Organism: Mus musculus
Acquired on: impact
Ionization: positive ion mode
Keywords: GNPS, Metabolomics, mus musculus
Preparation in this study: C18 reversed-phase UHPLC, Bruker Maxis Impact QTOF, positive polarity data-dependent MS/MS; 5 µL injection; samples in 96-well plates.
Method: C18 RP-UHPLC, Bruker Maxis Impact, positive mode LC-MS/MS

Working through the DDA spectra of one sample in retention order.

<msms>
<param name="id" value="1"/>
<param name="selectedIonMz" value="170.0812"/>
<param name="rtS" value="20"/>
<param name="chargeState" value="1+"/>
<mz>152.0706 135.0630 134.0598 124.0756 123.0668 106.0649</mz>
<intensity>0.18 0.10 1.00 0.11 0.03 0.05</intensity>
<ann>"C8H10NO2+ loss of H2O" "" "C8H8NO+ loss of 2 H2O" "C7H10NO+ loss of CH2O2" "" "C7H8N+ loss of CH2O2 + H2O"</ann>
</msms>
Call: [M+H]+ of pyridoxine (C8H11NO3); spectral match. Oc1c(C)ncc(CO)c1CO. (Pyridines and derivatives)

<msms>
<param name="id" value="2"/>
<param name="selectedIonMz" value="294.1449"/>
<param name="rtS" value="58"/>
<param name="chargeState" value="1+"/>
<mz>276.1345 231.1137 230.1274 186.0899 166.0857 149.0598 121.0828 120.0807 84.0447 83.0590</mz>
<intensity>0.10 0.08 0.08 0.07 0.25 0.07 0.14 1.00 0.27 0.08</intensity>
<ann>"C14H18N3O3+ loss of H2O" "C13H15N2O2+ loss of CH5NO2" "C13H16N3O+ loss of CH2O2 + H2O" "" "C9H12NO2+ loss of C5H8N2O2" "C9H9O2+ loss of C5H11N3O2" "" "C8H10N+ loss of C6H10N2O4" "C4H6NO+" ""</ann>
</msms>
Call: Composition C14H20N3O4+; not identified further. Likely class: Carboxylic acids and derivatives.

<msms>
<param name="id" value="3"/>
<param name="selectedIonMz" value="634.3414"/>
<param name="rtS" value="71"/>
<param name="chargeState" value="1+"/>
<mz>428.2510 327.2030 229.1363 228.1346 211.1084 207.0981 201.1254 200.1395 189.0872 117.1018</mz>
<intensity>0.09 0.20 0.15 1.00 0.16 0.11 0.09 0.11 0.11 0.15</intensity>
<ann>"C19H34N5O6+" "C15H27N4O4+" "" "C10H18N3O3+" "C10H15N2O3+" "" "" "C9H18N3O2+" "" "C5H13N2O+"</ann>
</msms>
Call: Ion C26H48N7O11+, likely [M+H]+ of C26H47N7O11; structure open. Likely class: Carboxylic acids and derivatives.
Structure candidates for C26H47N7O11 [M+H]+, most likely first: CC(C)C(N)C(=O)NC(CCC(N)=O)C(=O)NC(C(=O)NC(C(=O)NC(CO)C(=O)NC(C(=O)O)C(C)O)C(C)O)C(C)C (in silico): 17%; other: 83%

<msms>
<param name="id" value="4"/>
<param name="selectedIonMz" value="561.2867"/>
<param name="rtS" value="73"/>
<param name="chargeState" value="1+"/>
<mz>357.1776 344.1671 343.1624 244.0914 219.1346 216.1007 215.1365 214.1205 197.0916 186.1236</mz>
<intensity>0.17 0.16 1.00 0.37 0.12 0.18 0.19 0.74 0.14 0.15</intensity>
<ann>"C15H25N4O6+" "" "" "" "" "" "" "" "C9H13N2O3+" "C8H16N3O2+"</ann>
</msms>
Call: Ion C23H41N6O10+, likely [M+H]+ of C23H40N6O10; structure open. Likely class: Carboxylic acids and derivatives.
Structure candidates for C23H40N6O10 [M+H]+, most likely first: CCC(C)C(NC(=O)C(CCC(=O)O)NC(=O)C(CC(N)=O)NC(=O)C(N)C(C)C)C(=O)NC(CO)C(=O)O (in silico): 15%; other: 85%

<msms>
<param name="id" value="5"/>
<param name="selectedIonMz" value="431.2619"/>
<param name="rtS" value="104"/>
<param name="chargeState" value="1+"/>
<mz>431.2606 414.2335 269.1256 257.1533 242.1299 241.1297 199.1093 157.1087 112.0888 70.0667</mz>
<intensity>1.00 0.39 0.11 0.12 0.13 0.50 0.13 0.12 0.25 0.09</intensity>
<ann>"precursor" "C18H32N5O6+ loss of NH3" "C13H19NO5+•" "" "" "C10H17N4O3+ loss of C8H18N2O3" "C12H13N3+•" "C6H13N4O+" "" ""</ann>
</msms>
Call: Ion C18H35N6O6+, likely [M+H]+ of C18H34N6O6; structure open. Likely class: Polypeptides.

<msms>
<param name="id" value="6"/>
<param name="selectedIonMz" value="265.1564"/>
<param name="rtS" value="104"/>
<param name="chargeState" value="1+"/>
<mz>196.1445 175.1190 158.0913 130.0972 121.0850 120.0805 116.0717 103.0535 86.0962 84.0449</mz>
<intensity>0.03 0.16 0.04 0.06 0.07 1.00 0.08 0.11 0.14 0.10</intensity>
<ann>"" "" "" "" "" "C8H10N+ loss of C6H11NO3" "" "C8H7+ loss of C6H14N2O3" "C5H12N+ loss of C9H9NO3" "C4H6NO+ loss of C10H15NO2"</ann>
</msms>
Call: Ion C14H21N2O3+, likely [M+H]+ of C14H20N2O3; structure open. Likely class: Carboxylic acids and derivatives.

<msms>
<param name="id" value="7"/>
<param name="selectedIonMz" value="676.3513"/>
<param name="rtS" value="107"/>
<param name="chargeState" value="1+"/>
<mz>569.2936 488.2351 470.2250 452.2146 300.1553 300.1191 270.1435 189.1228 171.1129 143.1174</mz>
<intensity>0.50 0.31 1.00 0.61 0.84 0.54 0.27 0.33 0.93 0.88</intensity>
<ann>"C25H41N6O9+ loss of C3H9NO3" "C20H34N5O9+ loss of C8H16N2O3" "" "" "" "" "" "C8H17N2O3+" "C8H15N2O2+" "C7H15N2O+"</ann>
</msms>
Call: Ion C28H50N7O12+, likely [M+H]+ of C28H49N7O12; structure open.

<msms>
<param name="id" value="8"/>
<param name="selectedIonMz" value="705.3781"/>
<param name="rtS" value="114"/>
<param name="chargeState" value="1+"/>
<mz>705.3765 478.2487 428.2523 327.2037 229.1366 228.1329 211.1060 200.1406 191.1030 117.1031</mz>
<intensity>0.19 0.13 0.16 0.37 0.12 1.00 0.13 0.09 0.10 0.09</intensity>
<ann>"precursor" "" "C21H36N2O7+•" "" "" "" "C8H13N5O2+•" "" "" "C5H13N2O+"</ann>
</msms>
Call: Ion C29H53N8O12+, likely [M+H]+ of C29H52N8O12; structure open. Likely class: Carboxylic acids and derivatives.
Structure candidates for C29H52N8O12 [M+H]+, most likely first: CC(NC(=O)C(NC(=O)C(CO)NC(=O)C(NC(=O)C(NC(=O)C(CCC(N)=O)NC(=O)C(N)C(C)C)C(C)C)C(C)O)C(C)O)C(=O)O (in silico): 15%; other: 85%

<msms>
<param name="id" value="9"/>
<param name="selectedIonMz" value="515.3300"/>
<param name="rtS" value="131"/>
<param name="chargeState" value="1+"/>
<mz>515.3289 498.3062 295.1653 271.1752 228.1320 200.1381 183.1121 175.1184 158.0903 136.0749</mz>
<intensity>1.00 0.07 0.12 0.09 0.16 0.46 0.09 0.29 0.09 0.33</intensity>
<ann>"precursor" "" "C15H23N2O4+" "C12H23N4O3+" "C8H16N6O2+•" "" "C9H15N2O2+" "C6H15N4O2+" "" "C8H10NO+"</ann>
</msms>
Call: Ion C22H43N8O6+, likely [M+H]+ of C22H42N8O6; structure open. Likely class: Polypeptides.

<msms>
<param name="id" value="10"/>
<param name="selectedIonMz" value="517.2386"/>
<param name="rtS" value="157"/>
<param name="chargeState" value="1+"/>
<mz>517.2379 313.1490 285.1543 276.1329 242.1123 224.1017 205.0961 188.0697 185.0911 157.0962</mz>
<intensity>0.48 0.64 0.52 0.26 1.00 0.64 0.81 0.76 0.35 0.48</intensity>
<ann>"precursor" "C13H21N4O5+" "C12H21N4O4+" "" "" "" "C11H13N2O2+" "C11H10NO2+" "C8H13N2O3+" "C7H13N2O2+"</ann>
</msms>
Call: Ion C24H33N6O7+, likely [M+H]+ of C24H32N6O7; structure open. Likely class: Polypeptides.
Structure candidates for C24H32N6O7 [M+H]+, most likely first: CC(NC(=O)CNC(=O)C(CO)NC(=O)C1CCCN1)C(=O)NC(Cc1c[nH]c2ccccc12)C(=O)O (in silico): 23%; other: 77%

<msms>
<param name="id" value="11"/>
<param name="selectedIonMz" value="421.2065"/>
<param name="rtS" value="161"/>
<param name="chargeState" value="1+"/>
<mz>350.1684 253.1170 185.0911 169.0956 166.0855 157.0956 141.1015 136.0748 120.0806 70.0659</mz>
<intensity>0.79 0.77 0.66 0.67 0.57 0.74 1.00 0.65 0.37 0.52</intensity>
<ann>"" "C12H17N2O4+ loss of C8H12N2O2" "C8H13N2O3+" "" "C9H12NO2+" "" "C7H13N2O+" "C8H10NO+" "C8H10N+" "C4H8N+"</ann>
</msms>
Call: Ion C20H29N4O6+, likely [M+H]+ of C20H28N4O6; structure open.
Structure candidates for C20H28N4O6 [M+H]+, most likely first: CC(N)C(=O)N1CCCC1C(=O)NC(CO)C(=O)NC(Cc1ccccc1)C(=O)O (in silico): 22%; other: 78%

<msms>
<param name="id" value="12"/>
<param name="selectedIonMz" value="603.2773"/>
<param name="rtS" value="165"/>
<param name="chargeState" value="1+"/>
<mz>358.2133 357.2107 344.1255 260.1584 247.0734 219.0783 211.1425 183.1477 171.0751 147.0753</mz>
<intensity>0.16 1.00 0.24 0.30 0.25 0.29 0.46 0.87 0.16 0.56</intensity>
<ann>"" "" "" "" "" "" "C9H17N5O+•" "" "C5H9N5O2+•" ""</ann>
</msms>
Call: Ion C25H43N6O9S+, likely [M+H]+ of C25H42N6O9S; structure open. Likely class: Polypeptides.
Structure candidates for C25H42N6O9S [M+H]+, most likely first: CSCCC(NC(=O)C(N)CC(=O)O)C(=O)N1CCCC1C(=O)NC(CC(C)C)C(=O)NC(CCC(N)=O)C(=O)O (in silico): 7%; CCC(C)C(NC(=O)C1CCCN1C(=O)C(CCSC)NC(=O)C(N)CC(=O)O)C(=O)NC(CCC(N)=O)C(=O)O (in silico): 4%; other: 89%

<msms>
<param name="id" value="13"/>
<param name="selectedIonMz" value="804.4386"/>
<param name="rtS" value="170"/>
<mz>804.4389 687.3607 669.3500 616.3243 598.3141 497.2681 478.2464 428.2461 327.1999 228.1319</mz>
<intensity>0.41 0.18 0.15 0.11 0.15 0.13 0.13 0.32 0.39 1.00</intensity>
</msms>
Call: Unassigned.

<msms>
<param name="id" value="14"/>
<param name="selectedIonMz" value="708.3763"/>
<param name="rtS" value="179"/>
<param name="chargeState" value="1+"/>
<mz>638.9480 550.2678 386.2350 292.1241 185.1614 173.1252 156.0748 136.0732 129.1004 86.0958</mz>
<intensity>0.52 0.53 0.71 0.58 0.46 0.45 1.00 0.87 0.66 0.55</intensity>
<ann>"" "" "" "C18H15FN3+" "" "" "" "" "" "C5H12N+"</ann>
</msms>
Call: Ion C39H47FN9O3+; neutral C39H46FN9O3, RDBE 21; structure open.

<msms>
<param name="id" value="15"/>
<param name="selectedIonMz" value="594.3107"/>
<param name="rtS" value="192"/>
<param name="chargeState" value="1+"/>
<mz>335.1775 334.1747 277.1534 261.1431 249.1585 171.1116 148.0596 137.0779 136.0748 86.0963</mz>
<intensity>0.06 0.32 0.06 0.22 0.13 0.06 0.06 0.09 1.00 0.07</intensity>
<ann>"" "C17H24N3O4+" "C15H21N2O3+" "" "" "" "C5H10NO4+" "" "C8H10NO+" "C5H12N+"</ann>
</msms>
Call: Ion C28H44N5O9+, likely [M+H]+ of C28H43N5O9; structure open. Likely class: Polypeptides.

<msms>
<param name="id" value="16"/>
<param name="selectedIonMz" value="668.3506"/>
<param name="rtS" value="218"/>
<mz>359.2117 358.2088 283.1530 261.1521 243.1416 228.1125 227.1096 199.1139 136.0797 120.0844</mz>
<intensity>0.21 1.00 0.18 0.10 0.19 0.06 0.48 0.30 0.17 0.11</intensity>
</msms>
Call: No confident match or formula.

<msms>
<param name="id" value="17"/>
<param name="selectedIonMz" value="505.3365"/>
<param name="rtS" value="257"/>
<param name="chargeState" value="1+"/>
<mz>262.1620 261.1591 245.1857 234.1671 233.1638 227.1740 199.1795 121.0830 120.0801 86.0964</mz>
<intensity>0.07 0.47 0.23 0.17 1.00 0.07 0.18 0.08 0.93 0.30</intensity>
<ann>"" "C15H21N2O2+" "C12H25N2O3+" "" "C14H21N2O+" "C12H23N2O2+" "C11H23N2O+" "" "C8H10N+" "C5H12N+"</ann>
</msms>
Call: Ion C27H45N4O5+, likely [M+H]+ of C27H44N4O5; structure open.

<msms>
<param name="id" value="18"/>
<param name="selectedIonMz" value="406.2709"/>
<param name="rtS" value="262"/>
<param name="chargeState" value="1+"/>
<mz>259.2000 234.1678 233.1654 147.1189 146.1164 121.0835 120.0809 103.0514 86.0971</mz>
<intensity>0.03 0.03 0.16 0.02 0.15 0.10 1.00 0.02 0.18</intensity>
<ann>"" "" "C14H21N2O+ loss of C8H15NO3" "" "C7H16NO2+" "" "C8H10N+" "" "C5H12N+"</ann>
</msms>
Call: Ion C22H36N3O4+, likely [M+H]+ of C22H35N3O4; structure open. Likely class: Polypeptides.
